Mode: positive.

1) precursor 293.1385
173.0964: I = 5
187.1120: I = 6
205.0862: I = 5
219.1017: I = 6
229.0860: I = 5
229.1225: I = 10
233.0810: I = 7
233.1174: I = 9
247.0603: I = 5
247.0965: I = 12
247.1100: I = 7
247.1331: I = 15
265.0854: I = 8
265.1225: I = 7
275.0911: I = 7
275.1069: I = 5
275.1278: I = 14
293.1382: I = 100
Ion formula C16H21O5+; adduct and structure open. tR 412 s.
Assigned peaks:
  293.1382: C16H21O5+ (precursor)
  247.1331: C15H19O3+ (loss of CH2O2)
  233.1174: C14H17O3+ (loss of C2H4O2)
  233.0810: C13H13O4+ (loss of C3H8O)
  229.1225: C15H17O2+ (loss of CH2O2 + H2O)
  229.0860: C14H13O3+ (loss of C2H8O2)
  219.1017: C13H15O3+ (loss of C3H6O2)
  205.0862: C12H13O3+ (loss of C4H8O2)
  187.1120: C13H15O+ (loss of C3H6O4)
  173.0964: C12H13O+ (loss of C4H8O4)

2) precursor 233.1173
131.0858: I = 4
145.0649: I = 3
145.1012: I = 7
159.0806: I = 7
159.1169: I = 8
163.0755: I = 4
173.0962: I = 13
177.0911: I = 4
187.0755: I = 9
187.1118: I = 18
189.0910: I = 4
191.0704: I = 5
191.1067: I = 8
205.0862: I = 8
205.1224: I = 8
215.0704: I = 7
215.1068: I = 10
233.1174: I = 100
Ion formula C14H17O3+; adduct and structure open. tR 413 s.
Assigned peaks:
  233.1174: C14H17O3+ (precursor)
  215.1068: C14H15O2+ (loss of H2O)
  205.1224: C13H17O2+ (loss of CO)
  205.0862: C12H13O3+ (loss of C2H4)
  191.1067: C12H15O2+ (loss of C2H2O)
  191.0704: C11H11O3+ (loss of C3H6)
  189.0910: C12H13O2+ (loss of C2H4O)
  187.1118: C13H15O+ (loss of CH2O2)
  187.0755: C12H11O2+ (loss of C2H6O)
  177.0911: C11H13O2+ (loss of C3H4O)
  173.0962: C12H13O+ (loss of C2H4O2)
  163.0755: C10H11O2+ (loss of C4H6O)
  159.1169: C12H15+ (loss of C2H2O3)
  159.0806: C11H11O+ (loss of C3H6O2)
  145.1012: C11H13+ (loss of C3H4O3)
  145.0649: C10H9O+ (loss of C4H8O2)
  131.0858: C10H11+ (loss of C4H6O3)

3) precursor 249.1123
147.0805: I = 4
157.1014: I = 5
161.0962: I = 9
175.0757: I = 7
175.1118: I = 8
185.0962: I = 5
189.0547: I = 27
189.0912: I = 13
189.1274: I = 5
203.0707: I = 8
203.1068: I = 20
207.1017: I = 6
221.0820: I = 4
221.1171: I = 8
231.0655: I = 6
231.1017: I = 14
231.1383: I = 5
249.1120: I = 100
Ion formula C14H17O4+; adduct and structure open. tR 417 s.
Assigned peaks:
  249.1120: C14H17O4+ (precursor)
  231.1017: C14H15O3+ (loss of H2O)
  221.0820: C12H13O4+ (loss of C2H4)
  207.1017: C12H15O3+ (loss of C2H2O)
  203.1068: C13H15O2+ (loss of CH2O2)
  203.0707: C12H11O3+ (loss of C2H6O)
  189.0912: C12H13O2+ (loss of C2H4O2)
  189.0547: C11H9O3+ (loss of C3H8O)
  185.0962: C13H13O+ (loss of CH2O2 + H2O)
  175.1118: C12H15O+ (loss of C2H2O3)
  175.0757: C11H11O2+ (loss of C3H6O2)
  161.0962: C11H13O+ (loss of C3H4O3)
  157.1014: C12H13+ (loss of C2H4O4)
  147.0805: C10H11O+ (loss of C4H6O3)

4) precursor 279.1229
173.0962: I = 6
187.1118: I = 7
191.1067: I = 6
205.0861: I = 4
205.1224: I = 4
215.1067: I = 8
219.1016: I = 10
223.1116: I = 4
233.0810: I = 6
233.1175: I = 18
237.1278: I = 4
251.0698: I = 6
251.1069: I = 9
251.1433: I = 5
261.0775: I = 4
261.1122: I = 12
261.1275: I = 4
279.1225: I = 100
Ion formula C15H19O5+; adduct and structure open. tR 417 s.
Assigned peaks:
  279.1225: C15H19O5+ (precursor)
  261.1122: C15H17O4+ (loss of H2O)
  233.1175: C14H17O3+ (loss of CH2O2)
  233.0810: C13H13O4+ (loss of C2H6O)
  219.1016: C13H15O3+ (loss of C2H4O2)
  215.1067: C14H15O2+ (loss of CH2O2 + H2O)
  205.1224: C13H17O2+ (loss of C2H2O3)
  205.0861: C12H13O3+ (loss of C3H6O2)
  191.1067: C12H15O2+ (loss of C3H4O3)
  187.1118: C13H15O+ (loss of C2H4O4)
  173.0962: C12H13O+ (loss of C3H6O4)

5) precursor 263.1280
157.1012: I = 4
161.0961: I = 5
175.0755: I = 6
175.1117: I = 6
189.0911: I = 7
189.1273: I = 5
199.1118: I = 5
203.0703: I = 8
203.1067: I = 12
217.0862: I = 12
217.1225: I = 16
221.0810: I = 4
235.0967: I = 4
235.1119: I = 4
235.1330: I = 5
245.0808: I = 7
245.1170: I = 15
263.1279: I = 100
Ion formula C15H19O4+; adduct and structure open. tR 419 s.
Assigned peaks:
  263.1279: C15H19O4+ (precursor)
  235.1330: C14H19O3+ (loss of CO)
  235.0967: C13H15O4+ (loss of C2H4)
  221.0810: C12H13O4+ (loss of C3H6)
  217.1225: C14H17O2+ (loss of CH2O2)
  217.0862: C13H13O3+ (loss of C2H6O)
  203.1067: C13H15O2+ (loss of C2H4O2)
  203.0703: C12H11O3+ (loss of C3H8O)
  199.1118: C14H15O+ (loss of CH2O2 + H2O)
  189.1273: C13H17O+ (loss of C2H2O3)
  189.0911: C12H13O2+ (loss of C3H6O2)
  175.1117: C12H15O+ (loss of C3H4O3)
  175.0755: C11H11O2+ (loss of C4H8O2)
  161.0961: C11H13O+ (loss of C4H6O3)
  157.1012: C12H13+ (loss of C3H6O4)

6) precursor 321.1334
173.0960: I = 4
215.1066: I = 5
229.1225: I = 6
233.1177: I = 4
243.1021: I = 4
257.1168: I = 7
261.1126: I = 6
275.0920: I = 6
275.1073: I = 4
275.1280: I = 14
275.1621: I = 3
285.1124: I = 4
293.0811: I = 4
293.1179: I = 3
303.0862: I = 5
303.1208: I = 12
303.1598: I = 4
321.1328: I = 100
Likely formula C17H20O6 ([M+H]+, ion C17H21O6+). tR 422 s.
Assigned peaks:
  321.1328: C17H21O6+ (precursor)
  285.1124: C17H17O4+ (loss of 2 H2O)
  275.1280: C16H19O4+ (loss of CH2O2)
  275.0920: C15H15O5+ (loss of C2H6O)
  261.1126: C15H17O4+ (loss of C2H4O2)
  243.1021: C15H15O3+ (loss of C2H6O3)
  233.1177: C14H17O3+ (loss of C3H4O3)
  229.1225: C15H17O2+ (loss of C2H4O4)
  215.1066: C14H15O2+ (loss of C3H6O4)
  173.0960: C12H13O+ (loss of C5H8O5)

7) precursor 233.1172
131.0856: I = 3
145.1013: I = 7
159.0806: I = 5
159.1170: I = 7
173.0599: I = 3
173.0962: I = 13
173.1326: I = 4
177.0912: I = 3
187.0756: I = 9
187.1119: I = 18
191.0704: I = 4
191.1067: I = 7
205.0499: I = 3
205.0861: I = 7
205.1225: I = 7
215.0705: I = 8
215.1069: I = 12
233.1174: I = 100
Ion formula C14H17O3+; adduct and structure open. tR 422 s.
Assigned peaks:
  233.1174: C14H17O3+ (precursor)
  215.1069: C14H15O2+ (loss of H2O)
  205.1225: C13H17O2+ (loss of CO)
  205.0861: C12H13O3+ (loss of C2H4)
  191.1067: C12H15O2+ (loss of C2H2O)
  191.0704: C11H11O3+ (loss of C3H6)
  187.1119: C13H15O+ (loss of CH2O2)
  187.0756: C12H11O2+ (loss of C2H6O)
  177.0912: C11H13O2+ (loss of C3H4O)
  173.0962: C12H13O+ (loss of C2H4O2)
  173.0599: C11H9O2+ (loss of C3H8O)
  159.1170: C12H15+ (loss of C2H2O3)
  159.0806: C11H11O+ (loss of C3H6O2)
  145.1013: C11H13+ (loss of C3H4O3)
  131.0856: C10H11+ (loss of C4H6O3)

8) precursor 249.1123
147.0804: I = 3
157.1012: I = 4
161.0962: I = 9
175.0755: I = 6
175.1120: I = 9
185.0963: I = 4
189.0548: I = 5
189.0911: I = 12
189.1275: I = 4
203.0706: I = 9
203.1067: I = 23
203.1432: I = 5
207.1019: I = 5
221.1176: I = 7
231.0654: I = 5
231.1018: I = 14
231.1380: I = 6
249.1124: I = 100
Ion formula C14H17O4+; adduct and structure open. tR 424 s.
Assigned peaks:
  249.1124: C14H17O4+ (precursor)
  231.1018: C14H15O3+ (loss of H2O)
  221.1176: C13H17O3+ (loss of CO)
  207.1019: C12H15O3+ (loss of C2H2O)
  203.1067: C13H15O2+ (loss of CH2O2)
  203.0706: C12H11O3+ (loss of C2H6O)
  189.0911: C12H13O2+ (loss of C2H4O2)
  189.0548: C11H9O3+ (loss of C3H8O)
  185.0963: C13H13O+ (loss of CH2O2 + H2O)
  175.1120: C12H15O+ (loss of C2H2O3)
  175.0755: C11H11O2+ (loss of C3H6O2)
  161.0962: C11H13O+ (loss of C3H4O3)
  157.1012: C12H13+ (loss of C2H4O4)
  147.0804: C10H11O+ (loss of C4H6O3)

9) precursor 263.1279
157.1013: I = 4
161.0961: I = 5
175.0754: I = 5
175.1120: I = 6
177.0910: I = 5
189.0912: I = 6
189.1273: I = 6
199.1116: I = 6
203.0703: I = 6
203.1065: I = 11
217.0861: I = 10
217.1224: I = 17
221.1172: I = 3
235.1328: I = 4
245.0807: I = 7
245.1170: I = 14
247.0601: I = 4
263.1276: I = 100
Ion formula C15H19O4+; adduct and structure open. tR 427 s.
Assigned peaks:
  263.1276: C15H19O4+ (precursor)
  221.1172: C13H17O3+ (loss of C2H2O)
  217.1224: C14H17O2+ (loss of CH2O2)
  217.0861: C13H13O3+ (loss of C2H6O)
  203.1065: C13H15O2+ (loss of C2H4O2)
  203.0703: C12H11O3+ (loss of C3H8O)
  199.1116: C14H15O+ (loss of CH2O2 + H2O)
  189.1273: C13H17O+ (loss of C2H2O3)
  189.0912: C12H13O2+ (loss of C3H6O2)
  177.0910: C11H13O2+ (loss of C4H6O2)
  175.1120: C12H15O+ (loss of C3H4O3)
  175.0754: C11H11O2+ (loss of C4H8O2)
  161.0961: C11H13O+ (loss of C4H6O3)
  157.1013: C12H13+ (loss of C3H6O4)

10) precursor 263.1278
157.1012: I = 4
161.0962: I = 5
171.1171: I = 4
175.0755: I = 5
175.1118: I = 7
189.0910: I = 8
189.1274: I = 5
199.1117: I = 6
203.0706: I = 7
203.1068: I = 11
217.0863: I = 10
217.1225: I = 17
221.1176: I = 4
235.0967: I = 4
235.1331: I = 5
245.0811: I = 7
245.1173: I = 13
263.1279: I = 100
Ion formula C15H19O4+; adduct and structure open. tR 433 s.
Assigned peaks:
  263.1279: C15H19O4+ (precursor)
  245.1173: C15H17O3+ (loss of H2O)
  235.1331: C14H19O3+ (loss of CO)
  235.0967: C13H15O4+ (loss of C2H4)
  221.1176: C13H17O3+ (loss of C2H2O)
  217.1225: C14H17O2+ (loss of CH2O2)
  217.0863: C13H13O3+ (loss of C2H6O)
  203.1068: C13H15O2+ (loss of C2H4O2)
  203.0706: C12H11O3+ (loss of C3H8O)
  199.1117: C14H15O+ (loss of CH2O2 + H2O)
  189.1274: C13H17O+ (loss of C2H2O3)
  189.0910: C12H13O2+ (loss of C3H6O2)
  175.1118: C12H15O+ (loss of C3H4O3)
  175.0755: C11H11O2+ (loss of C4H8O2)
  171.1171: C13H15+ (loss of C2H4O4)
  161.0962: C11H13O+ (loss of C4H6O3)
  157.1012: C12H13+ (loss of C3H6O4)

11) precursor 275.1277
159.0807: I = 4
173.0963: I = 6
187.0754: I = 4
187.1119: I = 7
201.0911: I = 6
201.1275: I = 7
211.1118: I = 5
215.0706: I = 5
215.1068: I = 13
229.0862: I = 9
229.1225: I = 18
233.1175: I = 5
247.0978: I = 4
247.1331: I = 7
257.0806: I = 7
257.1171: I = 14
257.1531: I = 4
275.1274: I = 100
Ion formula C16H19O4+; adduct and structure open. tR 436 s.
Assigned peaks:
  275.1274: C16H19O4+ (precursor)
  247.1331: C15H19O3+ (loss of CO)
  247.0978: C14H15O4+ (loss of C2H4)
  233.1175: C14H17O3+ (loss of C2H2O)
  229.1225: C15H17O2+ (loss of CH2O2)
  229.0862: C14H13O3+ (loss of C2H6O)
  215.1068: C14H15O2+ (loss of C2H4O2)
  215.0706: C13H11O3+ (loss of C3H8O)
  211.1118: C15H15O+ (loss of CH2O2 + H2O)
  201.1275: C14H17O+ (loss of C2H2O3)
  201.0911: C13H13O2+ (loss of C3H6O2)
  187.1119: C13H15O+ (loss of C3H4O3)
  187.0754: C12H11O2+ (loss of C4H8O2)
  173.0963: C12H13O+ (loss of C4H6O3)
  159.0807: C11H11O+ (loss of C5H8O3)

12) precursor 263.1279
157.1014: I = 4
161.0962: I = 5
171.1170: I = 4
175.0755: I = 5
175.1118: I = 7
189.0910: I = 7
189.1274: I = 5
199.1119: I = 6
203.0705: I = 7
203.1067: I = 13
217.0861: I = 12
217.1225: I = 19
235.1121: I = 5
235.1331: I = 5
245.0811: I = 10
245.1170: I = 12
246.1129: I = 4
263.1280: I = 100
Ion formula C15H19O4+; adduct and structure open. tR 441 s.
Assigned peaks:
  263.1280: C15H19O4+ (precursor)
  235.1331: C14H19O3+ (loss of CO)
  217.1225: C14H17O2+ (loss of CH2O2)
  217.0861: C13H13O3+ (loss of C2H6O)
  203.1067: C13H15O2+ (loss of C2H4O2)
  203.0705: C12H11O3+ (loss of C3H8O)
  199.1119: C14H15O+ (loss of CH2O2 + H2O)
  189.1274: C13H17O+ (loss of C2H2O3)
  189.0910: C12H13O2+ (loss of C3H6O2)
  175.1118: C12H15O+ (loss of C3H4O3)
  175.0755: C11H11O2+ (loss of C4H8O2)
  171.1170: C13H15+ (loss of C2H4O4)
  161.0962: C11H13O+ (loss of C4H6O3)
  157.1014: C12H13+ (loss of C3H6O4)

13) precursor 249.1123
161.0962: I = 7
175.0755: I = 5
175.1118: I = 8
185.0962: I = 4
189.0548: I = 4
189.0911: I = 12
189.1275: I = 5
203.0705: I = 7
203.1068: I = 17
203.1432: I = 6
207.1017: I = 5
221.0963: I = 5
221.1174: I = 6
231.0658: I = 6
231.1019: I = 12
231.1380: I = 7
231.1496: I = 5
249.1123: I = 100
Ion formula C14H17O4+; adduct and structure open. tR 442 s.
Assigned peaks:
  249.1123: C14H17O4+ (precursor)
  231.1019: C14H15O3+ (loss of H2O)
  221.1174: C13H17O3+ (loss of CO)
  207.1017: C12H15O3+ (loss of C2H2O)
  203.1068: C13H15O2+ (loss of CH2O2)
  203.0705: C12H11O3+ (loss of C2H6O)
  189.0911: C12H13O2+ (loss of C2H4O2)
  189.0548: C11H9O3+ (loss of C3H8O)
  185.0962: C13H13O+ (loss of CH2O2 + H2O)
  175.1118: C12H15O+ (loss of C2H2O3)
  175.0755: C11H11O2+ (loss of C3H6O2)
  161.0962: C11H13O+ (loss of C3H4O3)

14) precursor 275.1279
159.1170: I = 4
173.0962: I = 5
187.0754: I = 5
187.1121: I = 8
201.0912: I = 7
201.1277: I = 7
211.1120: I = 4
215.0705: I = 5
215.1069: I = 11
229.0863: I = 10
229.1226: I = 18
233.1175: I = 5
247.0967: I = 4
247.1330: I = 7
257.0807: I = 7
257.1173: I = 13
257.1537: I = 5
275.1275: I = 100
Ion formula C16H19O4+; adduct and structure open. tR 443 s.
Assigned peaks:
  275.1275: C16H19O4+ (precursor)
  257.1173: C16H17O3+ (loss of H2O)
  247.1330: C15H19O3+ (loss of CO)
  247.0967: C14H15O4+ (loss of C2H4)
  233.1175: C14H17O3+ (loss of C2H2O)
  229.1226: C15H17O2+ (loss of CH2O2)
  229.0863: C14H13O3+ (loss of C2H6O)
  215.1069: C14H15O2+ (loss of C2H4O2)
  215.0705: C13H11O3+ (loss of C3H8O)
  211.1120: C15H15O+ (loss of CH2O2 + H2O)
  201.1277: C14H17O+ (loss of C2H2O3)
  201.0912: C13H13O2+ (loss of C3H6O2)
  187.1121: C13H15O+ (loss of C3H4O3)
  187.0754: C12H11O2+ (loss of C4H8O2)
  173.0962: C12H13O+ (loss of C4H6O3)
  159.1170: C12H15+ (loss of C4H4O4)

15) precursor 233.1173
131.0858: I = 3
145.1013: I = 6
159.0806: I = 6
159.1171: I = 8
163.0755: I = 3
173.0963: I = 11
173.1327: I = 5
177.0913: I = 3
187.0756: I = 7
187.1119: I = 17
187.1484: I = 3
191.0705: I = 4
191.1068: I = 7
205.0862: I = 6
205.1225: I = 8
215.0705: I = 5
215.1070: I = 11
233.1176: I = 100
Ion formula C14H17O3+; adduct and structure open. tR 444 s.
Assigned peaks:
  233.1176: C14H17O3+ (precursor)
  215.1070: C14H15O2+ (loss of H2O)
  205.1225: C13H17O2+ (loss of CO)
  205.0862: C12H13O3+ (loss of C2H4)
  191.1068: C12H15O2+ (loss of C2H2O)
  191.0705: C11H11O3+ (loss of C3H6)
  187.1119: C13H15O+ (loss of CH2O2)
  187.0756: C12H11O2+ (loss of C2H6O)
  177.0913: C11H13O2+ (loss of C3H4O)
  173.0963: C12H13O+ (loss of C2H4O2)
  163.0755: C10H11O2+ (loss of C4H6O)
  159.1171: C12H15+ (loss of C2H2O3)
  159.0806: C11H11O+ (loss of C3H6O2)
  145.1013: C11H13+ (loss of C3H4O3)
  131.0858: C10H11+ (loss of C4H6O3)

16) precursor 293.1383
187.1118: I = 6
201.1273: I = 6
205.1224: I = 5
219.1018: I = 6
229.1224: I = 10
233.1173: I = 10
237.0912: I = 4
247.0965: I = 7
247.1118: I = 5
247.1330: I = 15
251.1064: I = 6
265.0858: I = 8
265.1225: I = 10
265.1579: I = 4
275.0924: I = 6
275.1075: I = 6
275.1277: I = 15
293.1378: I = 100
Ion formula C16H21O5+; adduct and structure open. tR 447 s.
Assigned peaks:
  293.1378: C16H21O5+ (precursor)
  247.1330: C15H19O3+ (loss of CH2O2)
  233.1173: C14H17O3+ (loss of C2H4O2)
  229.1224: C15H17O2+ (loss of CH2O2 + H2O)
  219.1018: C13H15O3+ (loss of C3H6O2)
  205.1224: C13H17O2+ (loss of C3H4O3)
  201.1273: C14H17O+ (loss of C2H4O4)
  187.1118: C13H15O+ (loss of C3H6O4)

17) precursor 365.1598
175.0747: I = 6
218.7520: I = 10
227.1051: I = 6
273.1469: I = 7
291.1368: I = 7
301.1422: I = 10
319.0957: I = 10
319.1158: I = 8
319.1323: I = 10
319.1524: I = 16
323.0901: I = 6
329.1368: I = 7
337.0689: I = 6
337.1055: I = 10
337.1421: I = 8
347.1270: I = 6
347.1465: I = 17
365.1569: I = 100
Unassigned. tR 450 s.

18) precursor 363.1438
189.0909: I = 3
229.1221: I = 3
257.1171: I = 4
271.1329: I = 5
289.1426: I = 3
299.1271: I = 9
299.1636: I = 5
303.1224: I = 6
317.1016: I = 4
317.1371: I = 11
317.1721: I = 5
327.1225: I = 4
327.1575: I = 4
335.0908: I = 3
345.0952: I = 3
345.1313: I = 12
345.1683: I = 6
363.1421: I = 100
Unassigned. tR 450 s.

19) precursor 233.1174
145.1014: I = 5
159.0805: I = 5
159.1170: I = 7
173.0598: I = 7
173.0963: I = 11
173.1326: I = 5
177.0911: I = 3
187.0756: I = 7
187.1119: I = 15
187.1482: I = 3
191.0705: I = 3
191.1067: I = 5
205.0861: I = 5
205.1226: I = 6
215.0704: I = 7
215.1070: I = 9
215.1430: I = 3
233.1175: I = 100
Ion formula C14H17O3+; adduct and structure open. tR 450 s.
Assigned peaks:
  233.1175: C14H17O3+ (precursor)
  215.1070: C14H15O2+ (loss of H2O)
  205.1226: C13H17O2+ (loss of CO)
  205.0861: C12H13O3+ (loss of C2H4)
  191.1067: C12H15O2+ (loss of C2H2O)
  191.0705: C11H11O3+ (loss of C3H6)
  187.1119: C13H15O+ (loss of CH2O2)
  187.0756: C12H11O2+ (loss of C2H6O)
  177.0911: C11H13O2+ (loss of C3H4O)
  173.0963: C12H13O+ (loss of C2H4O2)
  173.0598: C11H9O2+ (loss of C3H8O)
  159.1170: C12H15+ (loss of C2H2O3)
  159.0805: C11H11O+ (loss of C3H6O2)
  145.1014: C11H13+ (loss of C3H4O3)

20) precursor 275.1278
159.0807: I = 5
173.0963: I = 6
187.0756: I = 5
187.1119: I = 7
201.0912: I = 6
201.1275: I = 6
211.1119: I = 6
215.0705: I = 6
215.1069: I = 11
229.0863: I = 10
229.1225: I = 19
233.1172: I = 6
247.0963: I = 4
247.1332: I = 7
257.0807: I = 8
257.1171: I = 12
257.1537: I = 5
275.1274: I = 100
Ion formula C16H19O4+; adduct and structure open. tR 451 s.
Assigned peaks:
  275.1274: C16H19O4+ (precursor)
  247.1332: C15H19O3+ (loss of CO)
  233.1172: C14H17O3+ (loss of C2H2O)
  229.1225: C15H17O2+ (loss of CH2O2)
  229.0863: C14H13O3+ (loss of C2H6O)
  215.1069: C14H15O2+ (loss of C2H4O2)
  215.0705: C13H11O3+ (loss of C3H8O)
  211.1119: C15H15O+ (loss of CH2O2 + H2O)
  201.1275: C14H17O+ (loss of C2H2O3)
  201.0912: C13H13O2+ (loss of C3H6O2)
  187.1119: C13H15O+ (loss of C3H4O3)
  187.0756: C12H11O2+ (loss of C4H8O2)
  173.0963: C12H13O+ (loss of C4H6O3)
  159.0807: C11H11O+ (loss of C5H8O3)

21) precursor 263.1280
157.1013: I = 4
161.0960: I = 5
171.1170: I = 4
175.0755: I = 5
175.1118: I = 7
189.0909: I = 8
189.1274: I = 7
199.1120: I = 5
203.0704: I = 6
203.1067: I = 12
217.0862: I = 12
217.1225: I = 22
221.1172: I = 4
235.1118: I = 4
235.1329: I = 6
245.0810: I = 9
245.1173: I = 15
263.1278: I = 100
Ion formula C15H19O4+; adduct and structure open. tR 454 s.
Assigned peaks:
  263.1278: C15H19O4+ (precursor)
  245.1173: C15H17O3+ (loss of H2O)
  235.1329: C14H19O3+ (loss of CO)
  221.1172: C13H17O3+ (loss of C2H2O)
  217.1225: C14H17O2+ (loss of CH2O2)
  217.0862: C13H13O3+ (loss of C2H6O)
  203.1067: C13H15O2+ (loss of C2H4O2)
  203.0704: C12H11O3+ (loss of C3H8O)
  199.1120: C14H15O+ (loss of CH2O2 + H2O)
  189.1274: C13H17O+ (loss of C2H2O3)
  189.0909: C12H13O2+ (loss of C3H6O2)
  175.1118: C12H15O+ (loss of C3H4O3)
  175.0755: C11H11O2+ (loss of C4H8O2)
  171.1170: C13H15+ (loss of C2H4O4)
  161.0960: C11H13O+ (loss of C4H6O3)
  157.1013: C12H13+ (loss of C3H6O4)

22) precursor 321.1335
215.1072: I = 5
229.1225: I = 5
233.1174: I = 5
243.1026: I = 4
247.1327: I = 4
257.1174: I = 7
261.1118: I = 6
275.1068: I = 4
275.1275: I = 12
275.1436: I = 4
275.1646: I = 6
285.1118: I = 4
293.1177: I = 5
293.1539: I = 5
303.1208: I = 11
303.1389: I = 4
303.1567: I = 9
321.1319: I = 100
No annotation. tR 457 s.

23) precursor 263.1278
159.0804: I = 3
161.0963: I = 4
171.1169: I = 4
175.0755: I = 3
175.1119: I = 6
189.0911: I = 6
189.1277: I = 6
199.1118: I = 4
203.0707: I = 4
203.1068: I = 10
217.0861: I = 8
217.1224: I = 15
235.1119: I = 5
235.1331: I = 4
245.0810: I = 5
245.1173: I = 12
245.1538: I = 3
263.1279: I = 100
Ion formula C15H19O4+; adduct and structure open. tR 461 s.
Assigned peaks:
  263.1279: C15H19O4+ (precursor)
  245.1173: C15H17O3+ (loss of H2O)
  235.1331: C14H19O3+ (loss of CO)
  217.1224: C14H17O2+ (loss of CH2O2)
  217.0861: C13H13O3+ (loss of C2H6O)
  203.1068: C13H15O2+ (loss of C2H4O2)
  203.0707: C12H11O3+ (loss of C3H8O)
  199.1118: C14H15O+ (loss of CH2O2 + H2O)
  189.1277: C13H17O+ (loss of C2H2O3)
  189.0911: C12H13O2+ (loss of C3H6O2)
  175.1119: C12H15O+ (loss of C3H4O3)
  175.0755: C11H11O2+ (loss of C4H8O2)
  171.1169: C13H15+ (loss of C2H4O4)
  161.0963: C11H13O+ (loss of C4H6O3)
  159.0804: C11H11O+ (loss of C4H8O3)

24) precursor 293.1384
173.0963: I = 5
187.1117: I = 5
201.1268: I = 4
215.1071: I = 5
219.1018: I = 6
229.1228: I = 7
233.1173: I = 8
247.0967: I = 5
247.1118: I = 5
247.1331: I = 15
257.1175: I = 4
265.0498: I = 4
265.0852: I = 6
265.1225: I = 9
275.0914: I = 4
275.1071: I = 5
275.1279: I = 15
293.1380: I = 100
Ion formula C16H21O5+; adduct and structure open. tR 461 s.
Assigned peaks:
  293.1380: C16H21O5+ (precursor)
  275.1279: C16H19O4+ (loss of H2O)
  257.1175: C16H17O3+ (loss of 2 H2O)
  247.1331: C15H19O3+ (loss of CH2O2)
  247.0967: C14H15O4+ (loss of C2H6O)
  233.1173: C14H17O3+ (loss of C2H4O2)
  229.1228: C15H17O2+ (loss of CH2O2 + H2O)
  219.1018: C13H15O3+ (loss of C3H6O2)
  215.1071: C14H15O2+ (loss of C2H6O3)
  187.1117: C13H15O+ (loss of C3H6O4)
  173.0963: C12H13O+ (loss of C4H8O4)

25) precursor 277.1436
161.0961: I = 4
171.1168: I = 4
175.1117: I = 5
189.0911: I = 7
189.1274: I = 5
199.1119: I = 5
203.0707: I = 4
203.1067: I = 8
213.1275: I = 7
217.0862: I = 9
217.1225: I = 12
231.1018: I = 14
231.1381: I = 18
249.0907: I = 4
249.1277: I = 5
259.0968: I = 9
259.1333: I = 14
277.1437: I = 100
Ion formula C16H21O4+; adduct and structure open. tR 463 s.
Assigned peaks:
  277.1437: C16H21O4+ (precursor)
  259.1333: C16H19O3+ (loss of H2O)
  231.1381: C15H19O2+ (loss of CH2O2)
  231.1018: C14H15O3+ (loss of C2H6O)
  217.1225: C14H17O2+ (loss of C2H4O2)
  217.0862: C13H13O3+ (loss of C3H8O)
  213.1275: C15H17O+ (loss of CH2O2 + H2O)
  203.1067: C13H15O2+ (loss of C3H6O2)
  203.0707: C12H11O3+ (loss of C4H10O)
  199.1119: C14H15O+ (loss of C2H6O3)
  189.1274: C13H17O+ (loss of C3H4O3)
  189.0911: C12H13O2+ (loss of C4H8O2)
  175.1117: C12H15O+ (loss of C4H6O3)
  171.1168: C13H15+ (loss of C3H6O4)
  161.0961: C11H13O+ (loss of C5H8O3)

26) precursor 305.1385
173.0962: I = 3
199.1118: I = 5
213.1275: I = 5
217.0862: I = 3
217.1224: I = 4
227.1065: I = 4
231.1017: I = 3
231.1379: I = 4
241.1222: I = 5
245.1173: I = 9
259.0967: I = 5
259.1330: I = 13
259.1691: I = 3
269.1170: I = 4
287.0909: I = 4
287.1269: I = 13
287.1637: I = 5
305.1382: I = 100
Ion formula C17H21O5+; adduct and structure open. tR 466 s.
Assigned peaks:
  305.1382: C17H21O5+ (precursor)
  259.1330: C16H19O3+ (loss of CH2O2)
  259.0967: C15H15O4+ (loss of C2H6O)
  245.1173: C15H17O3+ (loss of C2H4O2)
  231.1017: C14H15O3+ (loss of C3H6O2)
  217.1224: C14H17O2+ (loss of C3H4O3)
  217.0862: C13H13O3+ (loss of C4H8O2)
  213.1275: C15H17O+ (loss of C2H4O4)
  199.1118: C14H15O+ (loss of C3H6O4)
  173.0962: C12H13O+ (loss of C5H8O4)

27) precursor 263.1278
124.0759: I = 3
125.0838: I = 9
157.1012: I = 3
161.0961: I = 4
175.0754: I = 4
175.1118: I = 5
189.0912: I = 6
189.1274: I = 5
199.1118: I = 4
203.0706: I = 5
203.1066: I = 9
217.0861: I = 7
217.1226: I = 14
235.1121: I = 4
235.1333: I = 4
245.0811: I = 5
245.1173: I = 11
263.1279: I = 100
Ion formula C15H19O4+; adduct and structure open. tR 468 s.
Assigned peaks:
  263.1279: C15H19O4+ (precursor)
  245.1173: C15H17O3+ (loss of H2O)
  235.1333: C14H19O3+ (loss of CO)
  217.1226: C14H17O2+ (loss of CH2O2)
  217.0861: C13H13O3+ (loss of C2H6O)
  203.1066: C13H15O2+ (loss of C2H4O2)
  203.0706: C12H11O3+ (loss of C3H8O)
  199.1118: C14H15O+ (loss of CH2O2 + H2O)
  189.1274: C13H17O+ (loss of C2H2O3)
  189.0912: C12H13O2+ (loss of C3H6O2)
  175.1118: C12H15O+ (loss of C3H4O3)
  175.0754: C11H11O2+ (loss of C4H8O2)
  161.0961: C11H13O+ (loss of C4H6O3)
  157.1012: C12H13+ (loss of C3H6O4)

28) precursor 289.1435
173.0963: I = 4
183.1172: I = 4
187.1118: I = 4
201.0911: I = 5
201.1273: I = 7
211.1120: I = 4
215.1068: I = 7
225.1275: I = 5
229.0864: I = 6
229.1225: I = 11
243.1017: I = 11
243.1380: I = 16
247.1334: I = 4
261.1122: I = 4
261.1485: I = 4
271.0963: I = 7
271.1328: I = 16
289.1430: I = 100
Ion formula C17H21O4+; adduct and structure open. tR 469 s.
Assigned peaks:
  289.1430: C17H21O4+ (precursor)
  261.1122: C15H17O4+ (loss of C2H4)
  247.1334: C15H19O3+ (loss of C2H2O)
  243.1380: C16H19O2+ (loss of CH2O2)
  243.1017: C15H15O3+ (loss of C2H6O)
  229.1225: C15H17O2+ (loss of C2H4O2)
  229.0864: C14H13O3+ (loss of C3H8O)
  225.1275: C16H17O+ (loss of CH2O2 + H2O)
  215.1068: C14H15O2+ (loss of C3H6O2)
  211.1120: C15H15O+ (loss of C2H6O3)
  201.1273: C14H17O+ (loss of C3H4O3)
  201.0911: C13H13O2+ (loss of C4H8O2)
  187.1118: C13H15O+ (loss of C4H6O3)
  183.1172: C14H15+ (loss of C3H6O4)
  173.0963: C12H13O+ (loss of C5H8O3)

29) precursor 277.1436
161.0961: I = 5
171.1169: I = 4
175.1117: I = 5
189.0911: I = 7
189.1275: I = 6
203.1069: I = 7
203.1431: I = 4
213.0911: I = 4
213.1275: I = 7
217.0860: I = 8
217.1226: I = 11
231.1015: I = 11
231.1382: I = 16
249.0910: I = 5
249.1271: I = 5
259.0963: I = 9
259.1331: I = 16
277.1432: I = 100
Ion formula C16H21O4+; adduct and structure open. tR 471 s.
Assigned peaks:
  277.1432: C16H21O4+ (precursor)
  259.1331: C16H19O3+ (loss of H2O)
  231.1382: C15H19O2+ (loss of CH2O2)
  217.1226: C14H17O2+ (loss of C2H4O2)
  217.0860: C13H13O3+ (loss of C3H8O)
  213.1275: C15H17O+ (loss of CH2O2 + H2O)
  213.0911: C14H13O2+ (loss of C2H8O2)
  203.1431: C14H19O+ (loss of C2H2O3)
  203.1069: C13H15O2+ (loss of C3H6O2)
  189.1275: C13H17O+ (loss of C3H4O3)
  189.0911: C12H13O2+ (loss of C4H8O2)
  175.1117: C12H15O+ (loss of C4H6O3)
  171.1169: C13H15+ (loss of C3H6O4)
  161.0961: C11H13O+ (loss of C5H8O3)

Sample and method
Mass spectrometer: Orbitrap QExactive HF
Preparation in this study: Solid-phase extracted DOM and algal extracts, reversed-phase LC, Orbitrap Q Exactive HF, positive mode MS2.
Study design: Interlaboratory comparison of LC-MS/MS analysis of marine dissolved organic matter and algal extracts. Samples include algal extract, a marine DOM mixture, and their mixtures at different ratios, with blanks and QC.
Material: Suwannee River NOM reference standard
Run type: standard
Dataset: DOM Interlab-LCMS 2021 - lab15
Accession: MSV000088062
